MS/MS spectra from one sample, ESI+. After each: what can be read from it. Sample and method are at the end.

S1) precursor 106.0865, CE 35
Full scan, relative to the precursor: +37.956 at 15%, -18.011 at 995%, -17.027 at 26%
# +++ >50%
70.0658 [C4H8N+]	88.0762 [C4H10NO+]	106.0866 [C4H12NO2+ precursor]
# ++ 15-50%
64.9554
What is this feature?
C4H11NO2, seen as [M+H]+; assigned to Diethanolamine, OCCNCCO. Class: Organonitrogen compounds. RT 21.3 min.
Ranked candidates for C4H11NO2 [M+H]+: Diethanolamine, OCCNCCO (0.96); something else (0.04)

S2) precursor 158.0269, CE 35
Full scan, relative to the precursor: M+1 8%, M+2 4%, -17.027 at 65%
# +++ >50%
95.0496 [C6H7O+]	141.0005 [C6H5O2S+]
# ++ 15-50%
105.0451
# + <15%
53.0394 [C4H5+]	72.0814	77.0392 [C6H5+ phenyl]	81.0341 [C5H5O+]	98.0969	134.9634	134.9989	152.9739	153.0094	158.0271 [C6H8NO2S+ precursor]
Best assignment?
Putatively Benzenesulfonamide (C6H7NO2S, [M+H]+): N=S(=O)(O)c1ccccc1. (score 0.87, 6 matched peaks). RT 21.3 min.

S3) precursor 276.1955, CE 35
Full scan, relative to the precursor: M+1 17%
# +++ >50%
234.1852 [C15H24NO+]
# ++ 15-50%
57.0707 [C4H9+]	276.1958 [C17H26NO2+ precursor]
# + <15%
131.0858	159.1167	161.0961 [C11H13O+]	163.1118	175.1120	177.1275 [C12H17O+]	178.1225	189.1634	203.1068	217.1588 [C15H21O+]	218.1536	218.9200	220.1329 [C13H18NO2+]	231.1745	233.1900 [C16H25O+]	259.1694 [C17H23O2+]
Identity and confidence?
Ion formula C17H26NO2+; adduct and structure open. RT 21.2 min.
Ranked candidates for C17H25NO2 [M+H]+: CC(C)(C)c1cc(C2CC(=O)N2)cc(C(C)(C)C)c1O (in silico) (0.10); 3-(3,5-ditert-butyl-2-hydroxyphenyl)prop-2-enamide, CC(C)(C)c1cc(C=CC(N)=O)c(O)c(C(C)(C)C)c1 (0.03); something else (0.87)

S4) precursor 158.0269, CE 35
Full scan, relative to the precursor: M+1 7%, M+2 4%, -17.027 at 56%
# +++ >50%
95.0496 [C6H7O+]	141.0004 [C6H5O2S+]
# ++ 15-50%
105.0451
# + <15%
53.0393 [C4H5+]	72.0815	77.0392 [C6H5+ phenyl]	81.0341 [C5H5O+]	98.0969	134.9634	134.9989	152.9740	153.0094	158.0270 [C6H8NO2S+ precursor]
What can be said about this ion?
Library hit: Benzenesulfonamide; C6H7NO2S; [M+H]+; N=S(=O)(O)c1ccccc1. A positional isomer or stereoisomer could give the same spectrum. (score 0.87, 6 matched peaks). RT 20.9 min.

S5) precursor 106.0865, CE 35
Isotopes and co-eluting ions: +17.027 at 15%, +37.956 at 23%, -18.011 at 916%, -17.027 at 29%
# +++ >50%
70.0659 [C4H8N+]	88.0763 [C4H10NO+]	106.0865 [C4H12NO2+ precursor]
# ++ 15-50%
64.9553
# + <15%
79.0914
Annotation?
C4H11NO2, seen as [M+H]+; assigned to Diethanolamine, OCCNCCO. Class: Organonitrogen compounds. RT 21.6 min.
Ranked candidates for C4H11NO2 [M+H]+: Diethanolamine, OCCNCCO (0.96); something else (0.04)

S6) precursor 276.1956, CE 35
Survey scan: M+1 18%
# +++ >50%
234.1852 [C15H24NO+]
# ++ 15-50%
276.1957 [C17H26NO2+ precursor]
# + <15%
57.0707 [C4H9+]	159.1171	161.0962 [C11H13O+]	163.1119	173.1330	175.1121	177.1275 [C12H17O+]	178.1229	189.1638	201.1275	203.1069	217.1585 [C15H21O+]	220.1331 [C13H18NO2+]	220.2528	231.1743	233.1900 [C16H25O+]	259.1693 [C17H23O2+]
Which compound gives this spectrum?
Ion formula C17H26NO2+; adduct and structure open. RT 20.7 min.
Ranked candidates for C17H25NO2 [M+H]+: CC(C)(C)c1cc(C2CC(=O)N2)cc(C(C)(C)C)c1O (in silico) (0.10); 3-(3,5-ditert-butyl-2-hydroxyphenyl)prop-2-enamide, CC(C)(C)c1cc(C=CC(N)=O)c(O)c(C(C)(C)C)c1 (0.03); something else (0.87)

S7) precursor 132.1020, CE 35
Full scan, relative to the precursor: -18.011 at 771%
# +++ >50%
72.0451 [C3H6NO+]	72.0815 [C4H10N+]	132.1021 [C6H14NO2+ precursor]
# ++ 15-50%
123.0928
Which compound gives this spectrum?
Ion formula C6H14NO2+; adduct and structure open. RT 21.4 min.

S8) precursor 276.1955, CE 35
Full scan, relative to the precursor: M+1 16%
# +++ >50%
234.1851 [C15H24NO+]
# ++ 15-50%
57.0707 [C4H9+]	276.1956 [C17H26NO2+ precursor]
# + <15%
121.0649	133.1012	161.0960 [C11H13O+]	163.1117	164.0703	175.1115	177.1273 [C12H17O+]	178.1222	203.1062	213.1635	217.1585 [C15H21O+]	218.1538	220.1331 [C13H18NO2+]	231.1743	233.1899 [C16H25O+]	259.1691 [C17H23O2+]
What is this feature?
Ion formula C17H26NO2+; adduct and structure open. RT 21.4 min.
Ranked candidates for C17H25NO2 [M+H]+: CC(C)(C)c1cc(C2CC(=O)N2)cc(C(C)(C)C)c1O (in silico) (0.10); 3-(3,5-ditert-butyl-2-hydroxyphenyl)prop-2-enamide, CC(C)(C)c1cc(C=CC(N)=O)c(O)c(C(C)(C)C)c1 (0.03); something else (0.87)

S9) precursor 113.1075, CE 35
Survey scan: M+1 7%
# +++ >50%
70.0658 [C4H8N+]	96.0813 [C6H10N+]	113.1076 [C6H13N2+ precursor]
# + <15%
55.0550	56.0503 [C3H6N+]	58.0659 [C3H8N+]	71.0610	72.0815 [C4H10N+]	79.0548	81.0579	94.0656
What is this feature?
C6H13N2+; most likely C6H12N2 as [M+H]+. No structure assigned. RT 21.7 min.

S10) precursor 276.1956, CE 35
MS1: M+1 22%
# +++ >50%
234.1850 [C15H24NO+]
# ++ 15-50%
276.1956 [C17H26NO2+ precursor]
# + <15%
57.0706 [C4H9+]	159.1168	161.0960 [C11H13O+]	163.1117	173.1325	175.1115	177.1272 [C12H17O+]	178.1225	203.1066 [C13H15O2+]	217.1589 [C15H21O+]	218.9135	220.1332 [C13H18NO2+]	231.1743	233.1898 [C16H25O+]	259.1690 [C17H23O2+]
Identity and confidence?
Ion formula C17H26NO2+; adduct and structure open. RT 21.6 min.
Ranked candidates for C17H25NO2 [M+H]+: CC(C)(C)c1cc(C2CC(=O)N2)cc(C(C)(C)C)c1O (in silico) (0.10); 3-(3,5-ditert-butyl-2-hydroxyphenyl)prop-2-enamide, CC(C)(C)c1cc(C=CC(N)=O)c(O)c(C(C)(C)C)c1 (0.03); something else (0.87)

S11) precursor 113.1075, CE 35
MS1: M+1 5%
# +++ >50%
70.0658 [C4H8N+]	96.0812 [C6H10N+]	113.1076 [C6H13N2+ precursor]
# + <15%
53.0394	55.0551	56.0503	58.0659 [C3H8N+]	71.0610	72.0815 [C4H10N+]	79.0549	81.0579	94.0656	111.0920
What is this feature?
C6H13N2+; most likely C6H12N2 as [M+H]+. No structure assigned. RT 21.1 min.

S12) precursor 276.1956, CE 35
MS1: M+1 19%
# +++ >50%
234.1852 [C15H24NO+]
# ++ 15-50%
276.1957 [C17H26NO2+ precursor]
# + <15%
57.0707 [C4H9+]	149.0961	161.0962 [C11H13O+]	163.1120	175.1117	177.1275 [C12H17O+]	178.1229	183.1172	203.1066	213.1638	216.0674	216.0802	217.1587 [C15H21O+]	220.1331 [C13H18NO2+]	231.1746	233.1899 [C16H25O+]	259.1695 [C17H23O2+]
Best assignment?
Ion formula C17H26NO2+; adduct and structure open. RT 20.8 min.
Ranked candidates for C17H25NO2 [M+H]+: CC(C)(C)c1cc(C2CC(=O)N2)cc(C(C)(C)C)c1O (in silico) (0.10); 3-(3,5-ditert-butyl-2-hydroxyphenyl)prop-2-enamide, CC(C)(C)c1cc(C=CC(N)=O)c(O)c(C(C)(C)C)c1 (0.03); something else (0.87)

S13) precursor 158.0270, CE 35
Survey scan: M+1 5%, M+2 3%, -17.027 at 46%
# +++ >50%
95.0496 [C6H7O+]	141.0005 [C6H5O2S+]
# ++ 15-50%
105.0451
# + <15%
53.0394 [C4H5+]	72.0815	77.0393 [C6H5+ phenyl]	81.0342 [C5H5O+]	98.0968	134.9636	134.9990	152.9740	153.0095	158.0269 [C6H8NO2S+ precursor]
Annotation?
C6H7NO2S, seen as [M+H]+. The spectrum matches Benzenesulfonamide, OS(=N)(=O)c1ccccc1 (MSI level 2). No standard was run, so an isomer is possible. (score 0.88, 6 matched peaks). RT 21.7 min.

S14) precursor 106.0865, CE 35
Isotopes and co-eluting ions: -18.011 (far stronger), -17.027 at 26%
# +++ >50%
70.0659 [C4H8N+]	88.0763 [C4H10NO+]	106.0866 [C4H12NO2+ precursor]
# ++ 15-50%
64.9554
# + <15%
68.9691	71.9269
What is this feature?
C4H11NO2, seen as [M+H]+; assigned to Diethanolamine, OCCNCCO. Class: Organonitrogen compounds. RT 21.1 min.
Ranked candidates for C4H11NO2 [M+H]+: Diethanolamine, OCCNCCO (0.96); something else (0.04)

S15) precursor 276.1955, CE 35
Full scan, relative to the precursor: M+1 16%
# +++ >50%
234.1851 [C15H24NO+]
# ++ 15-50%
276.1956 [C17H26NO2+ precursor]
# + <15%
57.0707 [C4H9+]	161.0961 [C11H13O+]	163.1117	175.1120	177.1274 [C12H17O+]	178.1228	203.1065	217.1586 [C15H21O+]	220.1331 [C13H18NO2+]	231.1744	233.1900 [C16H25O+]	259.1692 [C17H23O2+]
What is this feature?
Ion formula C17H26NO2+; adduct and structure open. RT 21.0 min.
Ranked candidates for C17H25NO2 [M+H]+: CC(C)(C)c1cc(C2CC(=O)N2)cc(C(C)(C)C)c1O (in silico) (0.10); 3-(3,5-ditert-butyl-2-hydroxyphenyl)prop-2-enamide, CC(C)(C)c1cc(C=CC(N)=O)c(O)c(C(C)(C)C)c1 (0.03); something else (0.87)

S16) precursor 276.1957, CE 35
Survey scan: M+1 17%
# +++ >50%
234.1851 [C15H24NO+]
# ++ 15-50%
161.0961 [C11H13O+]	276.1956 [C17H26NO2+ precursor]
# + <15%
57.0707 [C4H9+]	163.1120	173.1324	175.1117	177.1274 [C12H17O+]	178.1222	183.1169	203.1068	213.1638	217.1585 [C15H21O+]	220.1331 [C13H18NO2+]	231.1741	233.1899 [C16H25O+]	259.1692 [C17H23O2+]
What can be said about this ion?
Ion formula C17H26NO2+; adduct and structure open. RT 21.8 min.
Ranked candidates for C17H25NO2 [M+H]+: CC(C)(C)c1cc(C2CC(=O)N2)cc(C(C)(C)C)c1O (in silico) (0.10); 3-(3,5-ditert-butyl-2-hydroxyphenyl)prop-2-enamide, CC(C)(C)c1cc(C=CC(N)=O)c(O)c(C(C)(C)C)c1 (0.03); something else (0.87)

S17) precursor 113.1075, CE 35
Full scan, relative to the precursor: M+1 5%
# +++ >50%
70.0659 [C4H8N+]	96.0813 [C6H10N+]	113.1077 [C6H13N2+ precursor]
# + <15%
55.0550	56.0502	58.0659 [C3H8N+]	71.0611	72.0815 [C4H10N+]	79.0548	81.0579	94.0656	111.0920
Identity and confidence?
C6H13N2+; most likely C6H12N2 as [M+H]+. No structure assigned. RT 20.7 min.

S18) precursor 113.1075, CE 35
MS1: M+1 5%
# +++ >50%
70.0658 [C4H8N+]	96.0812 [C6H10N+]	113.1076 [C6H13N2+ precursor]
# + <15%
55.0549	56.0502 [C3H6N+]	58.0659 [C3H8N+]	71.0611	72.0815 [C4H10N+]	79.0548	81.0578	94.0656	111.0921
What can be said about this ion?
C6H13N2+; most likely C6H12N2 as [M+H]+. No structure assigned. RT 21.4 min.

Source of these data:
Instrument: Q Exactive
This injection: dose: 90 nM; material: marine particulate matter on filter; time: 12 hours; latitude and longitude as deposited: 48.15 N, 123.01 W; setting: Puget Sound seawater, 8 m depth, summer; treatment: 13C7,15N-labelled homarine; method: HILIC positive mode DDA
Dataset: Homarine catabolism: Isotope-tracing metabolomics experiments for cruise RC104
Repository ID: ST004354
